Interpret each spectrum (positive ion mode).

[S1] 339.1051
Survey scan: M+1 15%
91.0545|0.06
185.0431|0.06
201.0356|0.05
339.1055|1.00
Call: The ion is C14H20NaO8+. (p = 0.92). RT = 2.4 min Collision energy 60.
Peak formulas, by exact mass: 91.0545 = C7H7+ | 185.0431 = C6H10NaO5+ | 339.1055 = precursor
Ranked candidates for C14H20O8 [M+Na]+: 3,4-Dimethoxyphenyl beta-D-glucoside, COc1ccc(OC2OC(CO)C(O)C(O)C2O)cc1OC, p=0.25 | vanillyl beta-glucopyranoside, COc1cc(COC2OC(CO)C(O)C(O)C2O)ccc1O, p=0.06 | COc1cc(OC2OC(CO)C(O)C(O)C2O)cc(O)c1C, p=0.04 | something else, p=0.65

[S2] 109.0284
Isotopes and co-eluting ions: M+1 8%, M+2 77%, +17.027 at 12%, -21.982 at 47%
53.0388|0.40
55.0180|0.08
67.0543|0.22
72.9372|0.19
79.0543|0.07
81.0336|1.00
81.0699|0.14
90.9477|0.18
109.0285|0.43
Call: The ion is C6H5O2+. (p = 1.00). RT = 2.4 min Collision energy 60.
Peak formulas, by exact mass: 53.0388 = C4H5+ loss of C2O2 | 55.0180 = C3H3O+ loss of C3H2O | 81.0336 = C5H5O+ loss of CO | 109.0285 = precursor
Ranked candidates: 5-Hydroxymethyl-2-furancarboxaldehyde, O=Cc1ccc(CO)o1 as [M+H-H2O]+, p=0.09 | pyrylium-3-carbaldehyde, O=Cc1ccc[o+]c1 as [M]+, p=0.04 | 1,4-benzoquinone, O=C1C=CC(=O)C=C1 as [M+H]+, p=0.04 | 4-oxohexa-2,5-dienoic acid, C=CC(=O)C=CC(=O)O as [M+H-H2O]+, p=0.04 | something else, p=0.79

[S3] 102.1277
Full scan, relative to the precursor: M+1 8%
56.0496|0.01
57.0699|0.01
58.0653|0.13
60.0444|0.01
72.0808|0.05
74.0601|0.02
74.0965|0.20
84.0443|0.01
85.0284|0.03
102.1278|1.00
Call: The ion is C6H16N+. Likely class: Organonitrogen compounds. (p = 1.00). RT = 2.5 min Collision energy 60.
Peak formulas, by exact mass: 57.0699 = C4H9+ loss of C2H7N | 58.0653 = C3H8N+ loss of C3H8 | 72.0808 = C4H10N+ loss of C2H6 | 74.0965 = C4H12N+ loss of C2H4 | 102.1278 = precursor

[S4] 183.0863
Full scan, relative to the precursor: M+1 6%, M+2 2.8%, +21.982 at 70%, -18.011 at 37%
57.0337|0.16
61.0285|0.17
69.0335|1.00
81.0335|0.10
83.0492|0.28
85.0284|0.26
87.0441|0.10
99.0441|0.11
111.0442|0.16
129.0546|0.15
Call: Level 3: C6H14O6 | [M+H]+ | Mannitol or isomer | OCC(O)C(O)C(O)C(O)CO. (Organooxygen compounds). RT = 2.6 min Collision energy 60.
Peak formulas, by exact mass: 57.0337 = C3H5O+ | 61.0285 = C2H5O2+ | 69.0335 = C4H5O+ | 81.0335 = C5H5O+ | 83.0492 = C5H7O+ | 85.0284 = C4H5O2+ loss of C2H10O4 | 87.0441 = C4H7O2+ loss of C2H8O4 | 99.0441 = C5H7O2+ loss of CH8O4 | 111.0442 = C6H7O2+ loss of H8O4 | 129.0546 = C6H9O3+ loss of 3 H2O

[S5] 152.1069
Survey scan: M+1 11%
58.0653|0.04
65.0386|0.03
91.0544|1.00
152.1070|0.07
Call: The ion is C9H14NO+. Likely class: Benzene and substituted derivatives. (p = 0.99). RT = 2.7 min Collision energy 60.
Peak formulas, by exact mass: 58.0653 = C3H8N+ loss of C6H6O | 91.0544 = C7H7+ loss of C2H7NO | 152.1070 = precursor

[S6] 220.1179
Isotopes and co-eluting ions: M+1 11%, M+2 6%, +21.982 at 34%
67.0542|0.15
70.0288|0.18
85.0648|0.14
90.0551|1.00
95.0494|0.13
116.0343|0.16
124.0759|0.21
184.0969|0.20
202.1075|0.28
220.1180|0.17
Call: [M+H]+, C9H17NO5, CC(C)(CO)C(O)C(=O)NCCC(=O)O, pantothenic acid [level 2]. (Organooxygen compounds). RT = 2.7 min Collision energy 60.
Peak formulas, by exact mass: 67.0542 = C5H7+ | 70.0288 = C3H4NO+ | 85.0648 = C5H9O+ | 90.0551 = C3H8NO2+ | 95.0494 = C6H7O+ | 116.0343 = C4H6NO3+ (piece *C(=O)NCCC(=O)O) | 124.0759 = C7H10NO+ loss of C2H8O4 | 184.0969 = C9H14NO3+ loss of 2 H2O | 202.1075 = C9H16NO4+ loss of H2O | 220.1180 = precursor

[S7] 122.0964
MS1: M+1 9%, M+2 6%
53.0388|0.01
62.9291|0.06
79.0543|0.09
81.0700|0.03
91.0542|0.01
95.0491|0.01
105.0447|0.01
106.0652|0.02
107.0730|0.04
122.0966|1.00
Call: The ion is C8H12N+. Likely class: Pyridines and derivatives. (p = 1.00). RT = 2.8 min Collision energy 60.
Peak formulas, by exact mass: 53.0388 = C4H5+ loss of C4H7N | 79.0543 = C6H7+ loss of C2H5N | 81.0700 = C6H9+ loss of C2H3N | 91.0542 = C7H7+ loss of CH5N | 106.0652 = C7H8N+ loss of CH4 | 107.0730 = C7H9N+• | 122.0966 = precursor

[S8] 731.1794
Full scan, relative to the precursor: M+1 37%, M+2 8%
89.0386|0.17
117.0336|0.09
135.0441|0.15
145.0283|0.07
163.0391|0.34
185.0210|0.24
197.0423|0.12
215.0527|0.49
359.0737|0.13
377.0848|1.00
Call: The ion is C32H36NaO18+. Likely class: Organooxygen compounds. (p = 0.98). RT = 2.8 min Collision energy 60.
Peak formulas, by exact mass: 89.0386 = C7H5+ | 117.0336 = C8H5O+ | 135.0441 = C8H7O2+ | 145.0283 = C9H5O2+ | 163.0391 = C9H7O3+ | 185.0210 = C9H6NaO3+ | 197.0423 = C7H10NaO5+ | 215.0527 = C7H12NaO6+ | 359.0737 = C16H16NaO8+ | 377.0848 = C16H18NaO9+

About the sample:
Species: Cormus domestica
Mass spectrometer: Thermo Q Exactive Orbitrap
Material: fruit
Time: T3 (ripening stage 3)
Extract: ethanol:water 4:1
Method: positive mode, data-dependent top5 MS2
This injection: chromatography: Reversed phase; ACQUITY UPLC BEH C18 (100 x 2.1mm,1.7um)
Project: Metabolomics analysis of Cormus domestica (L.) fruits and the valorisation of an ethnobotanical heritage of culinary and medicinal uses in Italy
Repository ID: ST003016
